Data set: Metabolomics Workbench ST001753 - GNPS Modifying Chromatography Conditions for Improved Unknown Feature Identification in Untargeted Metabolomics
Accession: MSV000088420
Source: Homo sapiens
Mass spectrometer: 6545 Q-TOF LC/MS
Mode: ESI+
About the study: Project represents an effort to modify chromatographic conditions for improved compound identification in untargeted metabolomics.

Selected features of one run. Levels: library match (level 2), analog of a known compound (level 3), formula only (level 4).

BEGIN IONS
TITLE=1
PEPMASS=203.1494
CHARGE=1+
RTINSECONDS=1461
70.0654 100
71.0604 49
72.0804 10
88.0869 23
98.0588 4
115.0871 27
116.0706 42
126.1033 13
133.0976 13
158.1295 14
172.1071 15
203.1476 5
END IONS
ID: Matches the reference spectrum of Symmetric dimethylarginine. Formula C8H18N4O2, ion [M+H]+, structure CN=C(NC)NCCCC(N)C(=O)O. The spectrum does not separate it from N,N-dimethylarginine (CN(C)C(=N)NCCCC(N)C(=O)O). Belongs to Organic acids and derivatives / Carboxylic acids and derivatives.
Peak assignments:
- m/z 203.1476 C8H19N4O2+ (precursor)
- m/z 172.1071 C7H14N3O2+ (CH5N lost)
- m/z 158.1295 C7H16N3O+ (CH3NO lost)
- m/z 133.0976 C5H13N2O2+ (C3H6N2 lost)
- m/z 116.0706 C5H10NO2+ (C3H9N3 lost)
- m/z 115.0871 C5H11N2O+ (C3H8N2O lost)
- m/z 88.0869 C3H10N3+ (C5H9NO2 lost)
- m/z 72.0804 C4H10N+ (C4H9N3O2 lost)
- m/z 71.0604 C3H7N2+ (C5H12N2O2 lost)
- m/z 70.0654 C4H8N+ (C4H11N3O2 lost)

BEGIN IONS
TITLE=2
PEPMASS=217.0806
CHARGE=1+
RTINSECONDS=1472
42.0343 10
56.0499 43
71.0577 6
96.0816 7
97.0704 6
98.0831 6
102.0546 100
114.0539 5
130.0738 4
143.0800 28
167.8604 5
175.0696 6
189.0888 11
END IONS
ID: C8H13N2O5+; most likely C8H12N2O5 as [M+H]+. No structure assigned. Likely class: Carboxylic acids and derivatives. (p = 0.94).
Chance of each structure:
- 2-[4-(carboxymethyl)-3-oxopiperazin-1-yl]acetic acid, O=C(O)CN1CCN(CC(=O)O)C(=O)C1 as [M+H]+, p=0.39
- Ethylenediaminetriacetic acid, O=C(O)CNCCN(CC(=O)O)CC(=O)O as [M+H-H2O]+, p=0.10
- other, p=0.51
Peak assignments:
- m/z 114.0539 C5H8NO2+ (C3H5NO3 lost)
- m/z 102.0546 C4H8NO2+ (C4H5NO3 lost)
- m/z 96.0816 C6H10N+ (C2H3NO5 lost)
- m/z 56.0499 C3H6N+ (C5H7NO5 lost)
- m/z 42.0343 C2H4N+ (C6H9NO5 lost)

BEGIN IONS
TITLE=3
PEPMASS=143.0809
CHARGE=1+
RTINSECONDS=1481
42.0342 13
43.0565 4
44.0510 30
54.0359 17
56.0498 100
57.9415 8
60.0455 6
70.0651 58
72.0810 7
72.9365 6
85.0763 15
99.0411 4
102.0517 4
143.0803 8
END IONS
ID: C6H11N2O2+; most likely C6H10N2O2 as [M+H]+. No structure assigned. (p = 0.91).
Chance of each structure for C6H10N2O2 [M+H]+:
- 1,5,6,7,8,8a-hexahydro-[1,3]oxazolo[3,4-a]pyrazin-3-one, O=C1OCC2CNCCN12, p=0.14
- 2-(3-methyl-2H-imidazol-1-yl)acetic acid, CN1C=CN(CC(=O)O)C1, p=0.05
- other, p=0.81
Peak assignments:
- m/z 143.0803 C6H11N2O2+ (precursor)
- m/z 85.0763 C4H9N2+ (C2H2O2 lost)
- m/z 72.0810 C4H10N+ (C2HNO2 lost)
- m/z 70.0651 C4H8N+ (C2H3NO2 lost)
- m/z 56.0498 C3H6N+ (C3H5NO2 lost)
- m/z 42.0342 C2H4N+ (C4H7NO2 lost)

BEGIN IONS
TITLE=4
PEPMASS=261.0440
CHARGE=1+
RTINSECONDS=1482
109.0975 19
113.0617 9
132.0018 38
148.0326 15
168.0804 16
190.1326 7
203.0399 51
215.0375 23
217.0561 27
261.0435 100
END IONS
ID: No annotation.

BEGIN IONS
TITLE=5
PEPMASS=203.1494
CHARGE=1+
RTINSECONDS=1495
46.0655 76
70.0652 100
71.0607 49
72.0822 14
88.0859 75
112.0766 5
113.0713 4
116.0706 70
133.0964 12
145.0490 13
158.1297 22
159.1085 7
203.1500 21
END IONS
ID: C8H19N4O2+; most likely C8H18N4O2 as [M+H]+. No structure assigned. Likely class: Carboxylic acids and derivatives. (p = 0.98).
Peak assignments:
- m/z 203.1500 C8H19N4O2+ (precursor)
- m/z 133.0964 C5H13N2O2+ (C3H6N2 lost)
- m/z 116.0706 C5H10NO2+ (C3H9N3 lost)
- m/z 88.0859 C3H10N3+ (C5H9NO2 lost)
- m/z 71.0607 C3H7N2+ (C5H12N2O2 lost)
- m/z 70.0652 C4H8N+ (C4H11N3O2 lost)
- m/z 46.0655 C2H8N+ (C6H11N3O2 lost)

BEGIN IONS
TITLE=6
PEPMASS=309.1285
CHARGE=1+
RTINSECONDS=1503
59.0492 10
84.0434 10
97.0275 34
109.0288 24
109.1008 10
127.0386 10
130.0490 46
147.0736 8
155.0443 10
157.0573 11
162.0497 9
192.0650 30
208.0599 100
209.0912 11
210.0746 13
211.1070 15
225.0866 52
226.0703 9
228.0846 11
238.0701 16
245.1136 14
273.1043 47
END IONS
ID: C11H21N2O8+; most likely C11H20N2O8 as [M+H]+. No structure assigned. Likely class: Carboxylic acids and derivatives. (p = 0.93).
Chance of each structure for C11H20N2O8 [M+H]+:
- NC(=O)CCC(NCC(=O)C(O)C(O)C(O)CO)C(=O)O, p=0.45
- NC(=O)CCC(NC(C=O)C(O)C(O)C(O)CO)C(=O)O (in silico), p=0.03
- other, p=0.52
Peak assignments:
- m/z 245.1136 C10H17N2O5+ (CH2O2 + H2O lost)
- m/z 238.0701 C11H12NO5+ (H9NO3 lost)
- m/z 226.0703 C10H12NO5+ (CH9NO3 lost)
- m/z 225.0866 C10H13N2O4+ (CH8O4 lost)
- m/z 211.1070 C10H15N2O3+ (CH6O5 lost)
- m/z 210.0746 C10H12NO4+ (CH9NO4 lost)
- m/z 209.0912 C10H13N2O3+ (CH8O5 lost)
- m/z 208.0599 C10H10NO4+ (CH11NO4 lost)
- m/z 192.0650 C10H10NO3+ (CH11NO5 lost)
- m/z 155.0443 C6H7N2O3+ (C5H14O5 lost)
- m/z 130.0490 C5H8NO3+ (C6H13NO5 lost)
- m/z 127.0386 C6H7O3+ (C5H14N2O5 lost)
- m/z 109.1008 C8H13+
- m/z 109.0288 C6H5O2+
- m/z 97.0275 C5H5O2+
- m/z 84.0434 C4H6NO+
- m/z 59.0492 C3H7O+

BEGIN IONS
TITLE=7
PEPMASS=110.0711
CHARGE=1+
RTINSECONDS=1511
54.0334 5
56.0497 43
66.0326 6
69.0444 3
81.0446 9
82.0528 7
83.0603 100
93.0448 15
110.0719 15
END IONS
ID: Ion formula C5H8N3+; adduct and structure open. (p = 1.00).
Peak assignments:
- m/z 110.0719 C5H8N3+ (precursor)
- m/z 93.0448 C5H5N2+ (NH3 lost)
- m/z 83.0603 C4H7N2+ (HCN lost)
- m/z 81.0446 C4H5N2+ (CH3N lost)
- m/z 56.0497 C3H6N+ (C2H2N2 lost)
- m/z 54.0334 C3H4N+ (C2H4N2 lost)

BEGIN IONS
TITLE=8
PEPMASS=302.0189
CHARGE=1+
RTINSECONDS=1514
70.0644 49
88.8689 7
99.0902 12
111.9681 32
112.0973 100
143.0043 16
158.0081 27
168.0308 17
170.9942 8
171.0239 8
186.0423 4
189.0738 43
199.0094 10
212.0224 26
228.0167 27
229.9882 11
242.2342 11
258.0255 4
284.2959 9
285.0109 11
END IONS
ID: Unknown.

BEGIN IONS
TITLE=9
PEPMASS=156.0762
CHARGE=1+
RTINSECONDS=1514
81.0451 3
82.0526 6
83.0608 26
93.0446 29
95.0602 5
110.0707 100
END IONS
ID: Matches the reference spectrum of histidine. Formula C6H9N3O2, ion [M+H]+, structure NC(Cc1c[nH]cn1)C(=O)O. (Carboxylic acids and derivatives).
Peak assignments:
- m/z 110.0707 C5H8N3+ histidine immonium
- m/z 95.0602 C5H7N2+ (CH3NO2 lost)
- m/z 93.0446 C5H5N2+ (CH5NO2 lost)
- m/z 83.0608 C4H7N2+ (piece *Cc1c[nH]cn1)
- m/z 81.0451 C4H5N2+ (piece *Cc1c[nH]cn1)

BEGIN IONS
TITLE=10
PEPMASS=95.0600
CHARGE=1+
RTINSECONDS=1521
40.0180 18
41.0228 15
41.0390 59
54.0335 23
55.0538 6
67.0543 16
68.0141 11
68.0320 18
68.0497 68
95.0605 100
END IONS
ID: Ion formula C5H7N2+; adduct and structure open. (p = 0.99).
Peak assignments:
- m/z 95.0605 C5H7N2+ (precursor)
- m/z 68.0497 C4H6N+ (HCN lost)
- m/z 55.0538 C4H7+ (CN2 lost)
- m/z 54.0335 C3H4N+ (C2H3N lost)
- m/z 41.0390 C3H5+ (C2H2N2 lost)
- m/z 40.0180 C2H2N+ (C3H5N lost)

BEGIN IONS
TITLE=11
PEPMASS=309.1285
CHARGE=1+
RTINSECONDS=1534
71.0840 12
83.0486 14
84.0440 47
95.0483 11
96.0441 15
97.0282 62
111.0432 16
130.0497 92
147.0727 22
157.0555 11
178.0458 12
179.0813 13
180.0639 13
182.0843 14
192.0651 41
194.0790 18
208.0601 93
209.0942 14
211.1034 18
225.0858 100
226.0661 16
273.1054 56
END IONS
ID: C11H21N2O8+; most likely C11H20N2O8 as [M+H]+. No structure assigned. Likely class: Carboxylic acids and derivatives. (p = 0.94).
Chance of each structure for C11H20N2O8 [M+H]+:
- NC(=O)CCC(NCC(=O)C(O)C(O)C(O)CO)C(=O)O, p=0.45
- NC(=O)CCC(NC(C=O)C(O)C(O)C(O)CO)C(=O)O (in silico), p=0.03
- other, p=0.52
Peak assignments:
- m/z 225.0858 C10H13N2O4+ (CH8O4 lost)
- m/z 208.0601 C10H10NO4+ (CH11NO4 lost)
- m/z 192.0651 C10H10NO3+ (CH11NO5 lost)
- m/z 179.0813 C9H11N2O2+ (C2H10O6 lost)
- m/z 130.0497 C5H8NO3+ (C6H13NO5 lost)
- m/z 111.0432 C6H7O2+ (C5H14N2O6 lost)
- m/z 97.0282 C5H5O2+
- m/z 96.0441 C5H6NO+
- m/z 95.0483 C6H7O+
- m/z 84.0440 C4H6NO+
- m/z 83.0486 C5H7O+

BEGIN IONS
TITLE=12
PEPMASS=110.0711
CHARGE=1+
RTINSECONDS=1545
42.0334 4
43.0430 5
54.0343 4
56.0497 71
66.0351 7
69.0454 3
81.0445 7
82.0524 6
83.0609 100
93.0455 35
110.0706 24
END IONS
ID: Ion formula C5H8N3+; adduct and structure open. May be an in-source fragment. (p = 1.00).
Peak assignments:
- m/z 110.0706 C5H8N3+ (precursor)
- m/z 93.0455 C5H5N2+ (NH3 lost)
- m/z 83.0609 C4H7N2+ (HCN lost)
- m/z 81.0445 C4H5N2+ (CH3N lost)
- m/z 56.0497 C3H6N+ (C2H2N2 lost)

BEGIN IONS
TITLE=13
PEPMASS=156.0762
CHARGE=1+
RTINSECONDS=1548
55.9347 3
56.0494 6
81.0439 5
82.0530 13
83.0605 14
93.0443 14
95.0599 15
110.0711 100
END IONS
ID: [M+H]+, C6H9N3O2, NC(Cc1c[nH]cn1)C(=O)O, histidine [level 2].
Peak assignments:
- m/z 110.0711 C5H8N3+ histidine immonium
- m/z 95.0599 C5H7N2+ (CH3NO2 lost)
- m/z 93.0443 C5H5N2+ (CH5NO2 lost)
- m/z 83.0605 C4H7N2+ (piece *Cc1c[nH]cn1)
- m/z 81.0439 C4H5N2+ (piece *Cc1c[nH]cn1)
- m/z 56.0494 C3H6N+ (C3H4N2O2 lost)

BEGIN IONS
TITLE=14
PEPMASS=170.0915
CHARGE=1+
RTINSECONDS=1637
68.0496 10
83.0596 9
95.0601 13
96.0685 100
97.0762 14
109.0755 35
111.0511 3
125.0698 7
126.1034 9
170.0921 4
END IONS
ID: Neutral formula C7H11N3O2 ([M+H]+); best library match 3-methylhistidine, SMILES Cn1cncc1CC(N)C(=O)O.
Peak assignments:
- m/z 170.0921 C7H12N3O2+ (precursor)
- m/z 126.1034 C6H12N3+ (CO2 lost)
- m/z 125.0698 C6H9N2O+ (CH3NO lost)
- m/z 109.0755 C6H9N2+ (CH3NO2 lost)
- m/z 97.0762 C5H9N2+ (piece *Cc1cncn1C)
- m/z 95.0601 C5H7N2+ (piece *Cc1cncn1C)
- m/z 83.0596 C4H7N2+ (piece *c1cncn1C)
- m/z 68.0496 C4H6N+ (C3H6N2O2 lost)

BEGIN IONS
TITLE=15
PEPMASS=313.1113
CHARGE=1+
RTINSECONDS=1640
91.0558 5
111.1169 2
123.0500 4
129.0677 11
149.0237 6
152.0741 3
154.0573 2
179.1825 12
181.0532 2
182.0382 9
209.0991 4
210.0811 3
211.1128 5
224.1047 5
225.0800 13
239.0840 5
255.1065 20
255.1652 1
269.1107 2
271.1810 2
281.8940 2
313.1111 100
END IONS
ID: Unknown.

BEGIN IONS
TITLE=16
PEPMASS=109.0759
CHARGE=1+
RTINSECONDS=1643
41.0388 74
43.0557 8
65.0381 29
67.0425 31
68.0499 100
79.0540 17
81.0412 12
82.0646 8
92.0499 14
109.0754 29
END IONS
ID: Ion formula C6H9N2+; adduct and structure open. (p = 1.00).
Peak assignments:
- m/z 109.0754 C6H9N2+ (precursor)
- m/z 92.0499 C6H6N+ (NH3 lost)
- m/z 82.0646 C5H8N+ (HCN lost)
- m/z 68.0499 C4H6N+ (C2H3N lost)
- m/z 65.0381 C5H5+ (CH4N2 lost)
- m/z 41.0388 C3H5+ (C3H4N2 lost)

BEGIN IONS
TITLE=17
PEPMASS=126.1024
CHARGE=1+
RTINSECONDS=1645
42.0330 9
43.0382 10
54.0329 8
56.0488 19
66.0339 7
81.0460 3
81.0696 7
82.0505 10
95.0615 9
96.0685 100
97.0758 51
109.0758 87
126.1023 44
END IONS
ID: C6H12N3+; most likely C6H11N3 as [M+H]+. No structure assigned. (p = 0.97).
Chance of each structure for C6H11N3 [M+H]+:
- 3-methylhistamine, Cn1cncc1CCN, p=0.37
- 1-Methylhistamine, Cn1cnc(CCN)c1, p=0.05
- other, p=0.58
Peak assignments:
- m/z 126.1023 C6H12N3+ (precursor)
- m/z 109.0758 C6H9N2+ (NH3 lost)
- m/z 97.0758 C5H9N2+ (CH3N lost)
- m/z 66.0339 C4H4N+ (C2H8N2 lost)
- m/z 56.0488 C3H6N+ (C3H6N2 lost)
- m/z 54.0329 C3H4N+ (C3H8N2 lost)
- m/z 42.0330 C2H4N+ (C4H8N2 lost)

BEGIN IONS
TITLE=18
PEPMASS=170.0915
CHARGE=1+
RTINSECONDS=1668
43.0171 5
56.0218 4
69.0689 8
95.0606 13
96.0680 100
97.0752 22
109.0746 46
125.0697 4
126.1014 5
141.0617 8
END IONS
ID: [M+H]+ of 3-methylhistidine (C7H11N3O2); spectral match. Cn1cncc1CC(N)C(=O)O Alternative with the same formula: 1-Methyl-L-histidine (Cn1cnc(CC(N)C(=O)O)c1). Belongs to Organic acids and derivatives > Carboxylic acids and derivatives.
Peak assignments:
- m/z 126.1014 C6H12N3+ (CO2 lost)
- m/z 97.0752 C5H9N2+ (C2H3NO2 lost)
- m/z 95.0606 C5H7N2+ (C2H5NO2 lost)

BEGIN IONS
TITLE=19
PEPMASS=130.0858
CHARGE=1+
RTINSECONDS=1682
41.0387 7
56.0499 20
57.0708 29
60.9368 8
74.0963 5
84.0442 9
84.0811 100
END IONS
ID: C6H12NO2+; most likely C6H11NO2 as [M+H]+. No structure assigned. Likely class: Carboxylic acids and derivatives. (p = 0.98).
Chance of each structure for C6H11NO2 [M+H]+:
- Pipecolic acid, O=C(O)C1CCCCN1, p=0.10
- other, p=0.90
Peak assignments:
- m/z 84.0811 C5H10N+ (CH2O2 lost)
- m/z 84.0442 C4H6NO+ (C2H6O lost)
- m/z 74.0963 C4H12N+ (C2O2 lost)
- m/z 57.0708 C4H9+ (C2H3NO2 lost)
- m/z 56.0499 C3H6N+ (C3H6O2 lost)
- m/z 41.0387 C3H5+ (C3H7NO2 lost)

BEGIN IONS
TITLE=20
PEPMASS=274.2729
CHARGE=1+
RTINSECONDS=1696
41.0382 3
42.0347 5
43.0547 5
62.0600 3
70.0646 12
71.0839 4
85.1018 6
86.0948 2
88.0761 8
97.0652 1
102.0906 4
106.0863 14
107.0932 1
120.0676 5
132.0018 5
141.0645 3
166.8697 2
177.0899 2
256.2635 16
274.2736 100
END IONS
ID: Ion formula C16H36NO2+; adduct and structure open. Likely class: Organonitrogen compounds. (p = 1.00).
Peak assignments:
- m/z 274.2736 C16H36NO2+ (precursor)
- m/z 256.2635 C16H34NO+ (H2O lost)
- m/z 97.0652 C6H9O+ (C10H27NO lost)
- m/z 85.1018 C6H13+ (C10H23NO2 lost)
- m/z 43.0547 C3H7+
- m/z 41.0382 C3H5+

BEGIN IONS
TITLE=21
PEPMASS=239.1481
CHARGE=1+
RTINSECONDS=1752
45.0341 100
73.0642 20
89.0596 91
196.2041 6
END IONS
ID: C10H23O6+; most likely C10H22O6 as [M+H]+. No structure assigned. Likely class: Organooxygen compounds. (p = 0.93).
Chance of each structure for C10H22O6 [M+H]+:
- pentaethylene glycol, OCCOCCOCCOCCOCCO, p=0.30
- other, p=0.70
Peak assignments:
- m/z 89.0596 C4H9O2+ (C6H14O4 lost)
- m/z 73.0642 C4H9O+ (C6H14O5 lost)
- m/z 45.0341 C2H5O+ (C8H18O5 lost)

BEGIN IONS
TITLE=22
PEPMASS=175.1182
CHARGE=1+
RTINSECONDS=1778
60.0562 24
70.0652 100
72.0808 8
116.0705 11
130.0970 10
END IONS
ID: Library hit: Arginine; C6H14N4O2; [M+H]+; C(N)(CCCNC(=N)N)C(=O)O. (Organic acids and derivatives > Carboxylic acids and derivatives).
Peak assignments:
- m/z 130.0970 C5H12N3O+ (CH3NO lost)
- m/z 116.0705 C5H10NO2+ (piece *CCCC(N)C(=O)O)
- m/z 72.0808 C4H10N+ (C2H5N3O2 lost)
- m/z 70.0652 C4H8N+ (C2H7N3O2 lost)

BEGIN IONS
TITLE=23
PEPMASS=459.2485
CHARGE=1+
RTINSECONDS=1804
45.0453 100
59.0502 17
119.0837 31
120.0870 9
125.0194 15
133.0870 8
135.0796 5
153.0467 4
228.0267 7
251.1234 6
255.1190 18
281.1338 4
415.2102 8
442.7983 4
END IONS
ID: No annotation.

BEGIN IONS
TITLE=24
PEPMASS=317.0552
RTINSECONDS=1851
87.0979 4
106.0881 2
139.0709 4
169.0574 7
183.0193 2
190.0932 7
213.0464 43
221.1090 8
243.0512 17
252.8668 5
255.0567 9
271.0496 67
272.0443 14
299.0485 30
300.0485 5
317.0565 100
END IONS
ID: Unassigned.

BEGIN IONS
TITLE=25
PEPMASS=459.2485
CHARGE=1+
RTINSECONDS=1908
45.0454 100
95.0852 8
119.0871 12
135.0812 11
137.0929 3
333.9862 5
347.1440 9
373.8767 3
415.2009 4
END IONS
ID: Not annotated.
